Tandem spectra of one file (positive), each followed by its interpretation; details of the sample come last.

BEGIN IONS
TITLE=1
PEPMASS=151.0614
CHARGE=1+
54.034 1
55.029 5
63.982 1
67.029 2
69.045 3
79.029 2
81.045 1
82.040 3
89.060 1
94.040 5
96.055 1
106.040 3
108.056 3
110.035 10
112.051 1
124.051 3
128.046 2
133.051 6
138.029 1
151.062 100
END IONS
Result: Level 3: related to the [M+H]+ ion of Hypoxanthine, O=c1[nH]cnc2[nH]cnc12, with +CH2 (+14.0157 Da). That gives C6H6N4O ([M+H]+). The link is tentative. Elutes at 23.7 min. Collision energy 53.
Fragment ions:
  151.062 C6H7N4O+ (precursor)
  133.051 C6H5N4+ (H2O lost)
  124.051 C5H6N3O+ (HCN lost)
  110.035 C4H4N3O+ (C2H3N lost)
  108.056 C5H6N3+ (HNCO lost)
  106.040 C5H4N3+ (CH3NO lost)
  96.055 C4H6N3+ (C2HNO lost)
  94.040 C4H4N3+ (C2H3NO lost)
  82.040 C3H4N3+ (C3H3NO lost)
  81.045 C4H5N2+ (C2H2N2O lost)
  79.029 C4H3N2+ (C2H4N2O lost)
  69.045 C3H5N2+ (C3H2N2O lost)
  67.029 C3H3N2+ (C3H4N2O lost)
  55.029 C2H3N2+ (C4H4N2O lost)
  54.034 C3H4N+ (C3H3N3O lost)

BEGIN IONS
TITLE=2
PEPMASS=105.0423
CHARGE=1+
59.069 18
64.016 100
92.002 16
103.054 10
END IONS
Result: The ion is C4H6N2Na+. This ion alone may not settle the call. Confidence 0.98. Elutes at 23.8 min. Collision energy 53.
Fragment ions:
  64.016 C2H3NNa+ (C2H3N lost)

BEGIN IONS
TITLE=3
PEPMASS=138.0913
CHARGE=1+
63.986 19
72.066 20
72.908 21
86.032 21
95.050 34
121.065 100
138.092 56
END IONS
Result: The ion is C8H12NO+. Confidence 0.99. Elutes at 23.8 min. Collision energy 53.
Fragment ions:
  138.092 C8H12NO+ (precursor)
  121.065 C8H9O+ (NH3 lost)
  95.050 C6H7O+ (C2H5N lost)

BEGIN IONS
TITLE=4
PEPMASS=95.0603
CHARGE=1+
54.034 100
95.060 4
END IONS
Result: The ion is C5H7N2+. Confidence 1.00. Elutes at 23.8 min. Collision energy 53.
Fragment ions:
  95.060 C5H7N2+ (precursor)
  54.034 C3H4N+ (C2H3N lost)

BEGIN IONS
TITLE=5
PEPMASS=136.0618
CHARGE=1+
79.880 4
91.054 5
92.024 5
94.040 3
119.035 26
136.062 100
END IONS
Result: The ion is C5H6N5+. Class: Imidazopyrimidines. Confidence 1.00. Elutes at 23.8 min. Collision energy 53.
Fragment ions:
  136.062 C5H6N5+ (precursor)
  119.035 C5H3N4+ (NH3 lost)
  94.040 C4H4N3+ (CH2N2 lost)
  92.024 C4H2N3+ (CH4N2 lost)

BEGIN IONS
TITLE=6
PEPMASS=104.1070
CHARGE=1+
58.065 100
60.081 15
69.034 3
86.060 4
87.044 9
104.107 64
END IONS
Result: The ion is C5H14NO+. Class: Organonitrogen compounds. Confidence 1.00. Elutes at 23.8 min. Collision energy 53.
Fragment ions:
  104.107 C5H14NO+ (precursor)
  60.081 C3H10N+ (C2H4O lost)
  58.065 C3H8N+ (C2H6O lost)

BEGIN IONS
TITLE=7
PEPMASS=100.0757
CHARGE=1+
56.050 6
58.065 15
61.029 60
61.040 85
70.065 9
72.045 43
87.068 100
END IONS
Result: The ion is C5H10NO+. Confidence 0.90. Elutes at 23.9 min. Collision energy 53.
Fragment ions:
  72.045 C3H6NO+ (C2H4 lost)
  70.065 C4H8N+ (CH2O lost)
  58.065 C3H8N+ (C2H2O lost)
  56.050 C3H6N+ (C2H4O lost)

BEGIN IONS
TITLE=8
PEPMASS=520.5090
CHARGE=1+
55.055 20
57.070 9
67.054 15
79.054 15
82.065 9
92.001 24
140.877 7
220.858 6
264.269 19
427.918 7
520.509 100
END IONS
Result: Cer 18:1;O2/16:0, C34H67NO3, [M+H-H2O]+; ceramide by its class-specific fragments. Double-bond positions are not determined. Elutes at 23.9 min. Collision energy 53.
Fragment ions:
  520.509 C34H66NO2+ (precursor)
  264.269 C18H34N+
  82.065 C5H8N+
  79.054 C6H7+
  67.054 C5H7+
  57.070 C4H9+
  55.055 C4H7+

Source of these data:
MS platform: Thermo Q Exactive Orbitrap
Run type: pooled QC
This injection: chromatography: HILIC; Merck SeQuant ZIC-HILIC (150 x 2.1 mm, 5 µm); sample source: Quality Control; material: Duodenum; treatment group: Quality Control
Project: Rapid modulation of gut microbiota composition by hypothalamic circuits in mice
